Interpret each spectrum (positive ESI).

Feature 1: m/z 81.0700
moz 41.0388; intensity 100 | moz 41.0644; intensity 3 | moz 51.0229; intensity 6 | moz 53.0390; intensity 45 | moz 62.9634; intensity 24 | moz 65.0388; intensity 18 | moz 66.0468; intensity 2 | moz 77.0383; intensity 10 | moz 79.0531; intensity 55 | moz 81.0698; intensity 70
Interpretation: Best ion formula, uncertain: C6H9+. (p = 0.73).
Peak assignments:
  41.0388 = C3H5+ loss of C3H4
  51.0229 = C4H3+ loss of C2H6
  53.0390 = C4H5+ loss of C2H4
  65.0388 = C5H5+ loss of CH4
  81.0698 = C6H9+ (precursor)

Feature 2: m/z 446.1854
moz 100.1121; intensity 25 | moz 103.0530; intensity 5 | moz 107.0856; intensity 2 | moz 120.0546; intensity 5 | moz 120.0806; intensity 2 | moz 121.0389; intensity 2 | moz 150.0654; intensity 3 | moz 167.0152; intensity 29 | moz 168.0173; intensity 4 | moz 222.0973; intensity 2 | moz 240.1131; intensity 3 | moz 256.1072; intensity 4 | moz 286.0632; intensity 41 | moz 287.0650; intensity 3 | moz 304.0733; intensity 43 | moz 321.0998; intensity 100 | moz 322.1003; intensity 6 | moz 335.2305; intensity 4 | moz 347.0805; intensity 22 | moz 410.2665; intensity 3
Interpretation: C21H28N5O4S+; most likely C21H27N5O4S as [M+H]+. No structure assigned. (p = 0.96).
Peak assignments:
  100.1121 = C6H14N+
  103.0530 = C8H7+
  120.0546 = C6H6N3+
  167.0152 = C8H7O2S+
  286.0632 = C14H12N3O2S+ loss of C7H16N2O2
  304.0733 = C14H14N3O3S+ loss of C7H14N2O
  321.0998 = C14H17N4O3S+ loss of C7H11NO
  347.0805 = C15H15N4O4S+ loss of C6H13N

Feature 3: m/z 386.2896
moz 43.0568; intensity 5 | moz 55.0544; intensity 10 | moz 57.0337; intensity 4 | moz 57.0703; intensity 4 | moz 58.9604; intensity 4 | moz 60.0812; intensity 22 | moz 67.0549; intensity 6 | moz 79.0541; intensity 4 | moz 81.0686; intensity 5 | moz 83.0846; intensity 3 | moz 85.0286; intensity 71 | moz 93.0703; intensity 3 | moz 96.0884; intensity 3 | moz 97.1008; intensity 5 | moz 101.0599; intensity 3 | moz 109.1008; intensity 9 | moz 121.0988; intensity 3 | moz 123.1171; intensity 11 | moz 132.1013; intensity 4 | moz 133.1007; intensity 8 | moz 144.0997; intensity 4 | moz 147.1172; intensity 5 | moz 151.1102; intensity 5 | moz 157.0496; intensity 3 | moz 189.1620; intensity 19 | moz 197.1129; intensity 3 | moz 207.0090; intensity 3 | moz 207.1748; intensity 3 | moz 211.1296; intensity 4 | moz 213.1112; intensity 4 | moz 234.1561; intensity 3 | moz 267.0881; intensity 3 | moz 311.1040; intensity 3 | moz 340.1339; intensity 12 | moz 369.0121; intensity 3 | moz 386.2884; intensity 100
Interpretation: acylcarnitine; CAR 14:1;O; C21H39NO5; [M+H]+.
Peak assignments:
  55.0544 = C4H7+
  57.0337 = C3H5O+
  57.0703 = C4H9+
  60.0812 = C3H10N+
  67.0549 = C5H7+
  79.0541 = C6H7+
  81.0686 = C6H9+
  85.0286 = C4H5O2+
  93.0703 = C7H9+
  97.1008 = C7H13+
  109.1008 = C8H13+
  123.1171 = C9H15+
  132.1013 = C6H14NO2+
  133.1007 = C10H13+
  147.1172 = C11H15+
  151.1102 = C10H15O+
  189.1620 = C14H21+ loss of C7H19NO5
  207.1748 = C14H23O+ loss of C7H17NO4
  213.1112 = C11H17O4+ loss of C10H23NO
  386.2884 = C21H40NO5+ (precursor)

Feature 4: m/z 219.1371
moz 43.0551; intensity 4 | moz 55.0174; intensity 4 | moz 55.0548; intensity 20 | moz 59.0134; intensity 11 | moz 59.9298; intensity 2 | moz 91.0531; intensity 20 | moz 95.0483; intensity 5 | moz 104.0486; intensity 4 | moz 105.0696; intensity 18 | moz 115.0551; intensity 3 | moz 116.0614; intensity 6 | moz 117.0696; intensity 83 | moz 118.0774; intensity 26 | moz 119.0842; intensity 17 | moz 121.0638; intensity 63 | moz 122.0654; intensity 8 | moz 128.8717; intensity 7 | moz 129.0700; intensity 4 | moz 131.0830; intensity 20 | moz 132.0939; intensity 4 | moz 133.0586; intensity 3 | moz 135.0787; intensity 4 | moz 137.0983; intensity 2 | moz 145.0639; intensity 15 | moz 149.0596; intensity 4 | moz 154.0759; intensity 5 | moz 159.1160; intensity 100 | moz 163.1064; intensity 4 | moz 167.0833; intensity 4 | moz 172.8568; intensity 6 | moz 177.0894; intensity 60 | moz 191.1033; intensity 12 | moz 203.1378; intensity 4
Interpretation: Ion formula C14H19O2+; adduct and structure open. (p = 1.00).
Peak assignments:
  43.0551 = C3H7+ loss of C11H12O2
  55.0548 = C4H7+ loss of C10H12O2
  59.0134 = C2H3O2+ loss of C12H16
  91.0531 = C7H7+ loss of C7H12O2
  95.0483 = C6H7O+ loss of C8H12O
  105.0696 = C8H9+ loss of C6H10O2
  117.0696 = C9H9+ loss of C5H10O2
  118.0774 = C9H10+•
  119.0842 = C9H11+ loss of C5H8O2
  121.0638 = C8H9O+ loss of C6H10O
  129.0700 = C10H9+ loss of C4H10O2
  145.0639 = C10H9O+ loss of C4H10O
  159.1160 = C12H15+ loss of C2H4O2
  177.0894 = C11H13O2+ loss of C3H6

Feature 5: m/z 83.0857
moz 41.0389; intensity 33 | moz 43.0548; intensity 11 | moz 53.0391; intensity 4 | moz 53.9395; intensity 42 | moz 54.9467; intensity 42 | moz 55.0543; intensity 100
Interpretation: Ion formula C6H11+; adduct and structure open. Possibly formed in the source. (p = 0.94).
Peak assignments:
  41.0389 = C3H5+ loss of C3H6
  43.0548 = C3H7+ loss of C3H4
  53.0391 = C4H5+ loss of C2H6
  55.0543 = C4H7+ loss of C2H4

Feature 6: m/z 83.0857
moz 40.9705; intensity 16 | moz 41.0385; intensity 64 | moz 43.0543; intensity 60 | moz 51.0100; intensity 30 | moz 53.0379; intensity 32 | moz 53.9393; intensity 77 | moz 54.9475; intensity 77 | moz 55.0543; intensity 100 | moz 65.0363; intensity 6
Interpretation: Ion formula C6H11+; adduct and structure open. (p = 0.94).
Peak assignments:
  41.0385 = C3H5+ loss of C3H6
  43.0543 = C3H7+ loss of C3H4
  53.0379 = C4H5+ loss of C2H6
  55.0543 = C4H7+ loss of C2H4

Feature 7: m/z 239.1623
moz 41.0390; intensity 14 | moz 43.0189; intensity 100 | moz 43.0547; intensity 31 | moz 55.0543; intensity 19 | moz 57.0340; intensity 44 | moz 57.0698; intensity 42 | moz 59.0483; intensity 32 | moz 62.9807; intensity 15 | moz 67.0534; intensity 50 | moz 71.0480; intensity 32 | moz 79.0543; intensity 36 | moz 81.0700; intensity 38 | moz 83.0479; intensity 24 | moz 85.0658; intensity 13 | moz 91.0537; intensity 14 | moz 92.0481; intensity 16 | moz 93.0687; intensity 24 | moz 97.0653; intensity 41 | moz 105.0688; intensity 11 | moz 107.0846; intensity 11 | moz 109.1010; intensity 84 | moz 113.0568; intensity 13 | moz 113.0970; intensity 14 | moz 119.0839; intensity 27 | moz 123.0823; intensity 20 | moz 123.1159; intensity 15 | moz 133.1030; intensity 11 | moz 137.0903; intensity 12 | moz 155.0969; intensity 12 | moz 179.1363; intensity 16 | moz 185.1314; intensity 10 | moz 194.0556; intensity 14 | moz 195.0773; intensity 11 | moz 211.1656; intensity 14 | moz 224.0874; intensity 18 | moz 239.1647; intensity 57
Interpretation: Best ion formula, uncertain: C14H23O3+. This ion alone may not settle the call. (p = 0.53).
Peak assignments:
  41.0390 = C3H5+ loss of C11H18O3
  43.0189 = C2H3O+ loss of C12H20O2
  43.0547 = C3H7+ loss of C11H16O3
  55.0543 = C4H7+ loss of C10H16O3
  57.0340 = C3H5O+ loss of C11H18O2
  57.0698 = C4H9+ loss of C10H14O3
  59.0483 = C3H7O+ loss of C11H16O2
  67.0534 = C5H7+ loss of C9H16O3
  71.0480 = C4H7O+ loss of C10H16O2
  79.0543 = C6H7+ loss of C8H16O3
  81.0700 = C6H9+ loss of C8H14O3
  83.0479 = C5H7O+ loss of C9H16O2
  85.0658 = C5H9O+ loss of C9H14O2
  91.0537 = C7H7+ loss of C7H16O3
  93.0687 = C7H9+ loss of C7H14O3
  97.0653 = C6H9O+ loss of C8H14O2
  105.0688 = C8H9+ loss of C6H14O3
  107.0846 = C8H11+ loss of C6H12O3
  109.1010 = C8H13+ loss of C6H10O3
  113.0970 = C7H13O+ loss of C7H10O2
  123.1159 = C9H15+ loss of C5H8O3
  185.1314 = C14H17+ loss of 3 H2O
  239.1647 = C14H23O3+ (precursor)

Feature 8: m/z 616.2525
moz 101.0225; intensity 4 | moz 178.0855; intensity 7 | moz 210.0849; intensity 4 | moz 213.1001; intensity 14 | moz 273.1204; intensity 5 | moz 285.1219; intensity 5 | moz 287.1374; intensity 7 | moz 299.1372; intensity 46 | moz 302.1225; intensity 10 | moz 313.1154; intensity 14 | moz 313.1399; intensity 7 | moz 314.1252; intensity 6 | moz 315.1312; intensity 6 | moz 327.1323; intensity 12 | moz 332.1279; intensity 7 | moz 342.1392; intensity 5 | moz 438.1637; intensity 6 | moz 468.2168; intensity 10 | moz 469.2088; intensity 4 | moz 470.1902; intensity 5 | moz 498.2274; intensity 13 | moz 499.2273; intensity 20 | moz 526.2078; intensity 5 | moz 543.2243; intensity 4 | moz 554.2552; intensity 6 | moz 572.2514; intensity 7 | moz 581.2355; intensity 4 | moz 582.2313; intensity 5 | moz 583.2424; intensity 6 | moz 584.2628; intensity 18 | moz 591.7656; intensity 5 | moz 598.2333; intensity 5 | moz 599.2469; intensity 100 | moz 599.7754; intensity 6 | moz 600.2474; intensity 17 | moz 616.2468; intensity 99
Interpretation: Not annotated.

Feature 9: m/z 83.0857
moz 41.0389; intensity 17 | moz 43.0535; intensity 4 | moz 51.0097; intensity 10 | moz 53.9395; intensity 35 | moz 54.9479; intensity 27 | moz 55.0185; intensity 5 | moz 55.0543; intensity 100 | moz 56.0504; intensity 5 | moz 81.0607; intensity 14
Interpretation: Ion formula C6H11+; adduct and structure open. (p = 0.94).
Peak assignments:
  41.0389 = C3H5+ loss of C3H6
  55.0543 = C4H7+ loss of C2H4

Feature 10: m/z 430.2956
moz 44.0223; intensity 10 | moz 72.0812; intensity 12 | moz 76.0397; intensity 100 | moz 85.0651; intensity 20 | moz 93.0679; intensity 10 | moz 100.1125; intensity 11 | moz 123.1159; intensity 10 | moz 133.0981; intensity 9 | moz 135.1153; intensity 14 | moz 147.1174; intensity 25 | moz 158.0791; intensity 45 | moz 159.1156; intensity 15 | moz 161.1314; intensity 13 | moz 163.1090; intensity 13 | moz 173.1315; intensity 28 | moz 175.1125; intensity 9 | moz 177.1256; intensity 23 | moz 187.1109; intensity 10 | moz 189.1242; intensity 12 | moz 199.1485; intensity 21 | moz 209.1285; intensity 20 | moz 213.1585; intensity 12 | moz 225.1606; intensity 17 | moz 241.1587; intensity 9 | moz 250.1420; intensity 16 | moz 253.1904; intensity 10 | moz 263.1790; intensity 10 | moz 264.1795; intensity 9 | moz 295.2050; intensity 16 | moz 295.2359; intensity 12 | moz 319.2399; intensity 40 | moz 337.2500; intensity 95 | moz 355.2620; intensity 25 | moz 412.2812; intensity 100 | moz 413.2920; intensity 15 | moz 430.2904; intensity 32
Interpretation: Ion formula C26H40NO4+; adduct and structure open. (p = 1.00).
Peak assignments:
  72.0812 = C4H10N+
  76.0397 = C2H6NO2+
  85.0651 = C5H9O+
  100.1125 = C6H14N+
  123.1159 = C9H15+
  135.1153 = C10H15+
  147.1174 = C11H15+
  159.1156 = C12H15+
  161.1314 = C12H17+
  173.1315 = C13H17+
  175.1125 = C12H15O+
  177.1256 = C12H17O+
  187.1109 = C13H15O+
  199.1485 = C15H19+
  241.1587 = C17H21O+ loss of C9H19NO3
  250.1420 = C14H20NO3+ loss of C12H20O
  295.2050 = C21H27O+ loss of C5H13NO3
  319.2399 = C24H31+ loss of C2H9NO4
  337.2500 = C24H33O+ loss of C2H7NO3
  355.2620 = C24H35O2+ loss of C2H5NO2
  412.2812 = C26H38NO3+ loss of H2O
  413.2920 = C26H39NO3+•
  430.2904 = C26H40NO4+ (precursor)

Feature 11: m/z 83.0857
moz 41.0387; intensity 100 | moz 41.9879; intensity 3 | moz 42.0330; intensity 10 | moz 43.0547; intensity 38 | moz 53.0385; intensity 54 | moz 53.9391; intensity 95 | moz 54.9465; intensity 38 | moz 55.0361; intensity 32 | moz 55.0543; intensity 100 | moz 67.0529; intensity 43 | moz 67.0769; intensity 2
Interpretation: Ion formula C6H11+; adduct and structure open. Possibly formed in the source. (p = 0.94).
Peak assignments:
  41.0387 = C3H5+ loss of C3H6
  43.0547 = C3H7+ loss of C3H4
  53.0385 = C4H5+ loss of C2H6
  55.0543 = C4H7+ loss of C2H4
  67.0529 = C5H7+ loss of CH4

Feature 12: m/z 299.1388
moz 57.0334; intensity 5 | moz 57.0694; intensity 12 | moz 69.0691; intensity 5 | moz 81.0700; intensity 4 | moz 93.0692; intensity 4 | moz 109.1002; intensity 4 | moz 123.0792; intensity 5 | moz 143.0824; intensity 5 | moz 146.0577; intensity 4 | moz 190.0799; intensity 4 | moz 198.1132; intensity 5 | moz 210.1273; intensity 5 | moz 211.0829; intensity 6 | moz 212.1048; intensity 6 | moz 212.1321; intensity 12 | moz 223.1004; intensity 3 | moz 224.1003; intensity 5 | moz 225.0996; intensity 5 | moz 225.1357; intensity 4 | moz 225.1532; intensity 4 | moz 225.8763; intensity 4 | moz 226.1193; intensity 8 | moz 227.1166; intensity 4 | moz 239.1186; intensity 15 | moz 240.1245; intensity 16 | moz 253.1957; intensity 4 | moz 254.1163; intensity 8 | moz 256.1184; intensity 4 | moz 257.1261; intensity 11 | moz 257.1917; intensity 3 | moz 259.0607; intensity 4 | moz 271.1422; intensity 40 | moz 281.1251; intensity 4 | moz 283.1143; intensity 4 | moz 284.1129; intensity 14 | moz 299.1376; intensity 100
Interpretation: C17H19N2O3+; most likely C17H18N2O3 as [M+H]+. No structure assigned. (p = 0.82).
Peak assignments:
  57.0334 = C3H5O+
  57.0694 = C4H9+
  69.0691 = C5H9+
  81.0700 = C6H9+
  93.0692 = C7H9+
  109.1002 = C8H13+ loss of C9H6N2O3
  123.0792 = C8H11O+ loss of C9H8N2O2
  143.0824 = C6H11N2O2+ loss of C11H8O
  210.1273 = C15H16N+ loss of C2H3NO3
  212.1048 = C14H14NO+ loss of C3H5NO2
  227.1166 = C14H15N2O+ loss of C3H4O2
  239.1186 = C15H15N2O+ loss of C2H4O2
  240.1245 = C15H16N2O+•
  254.1163 = C16H16NO2+ loss of CH3NO
  256.1184 = C15H16N2O2+•
  257.1261 = C15H17N2O2+ loss of C2H2O
  271.1422 = C16H19N2O2+ loss of CO
  284.1129 = C16H16N2O3+•
  299.1376 = C17H19N2O3+ (precursor)

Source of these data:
Species: Homo sapiens
Mass spectrometer: 6545 Q-TOF LC/MS
Title: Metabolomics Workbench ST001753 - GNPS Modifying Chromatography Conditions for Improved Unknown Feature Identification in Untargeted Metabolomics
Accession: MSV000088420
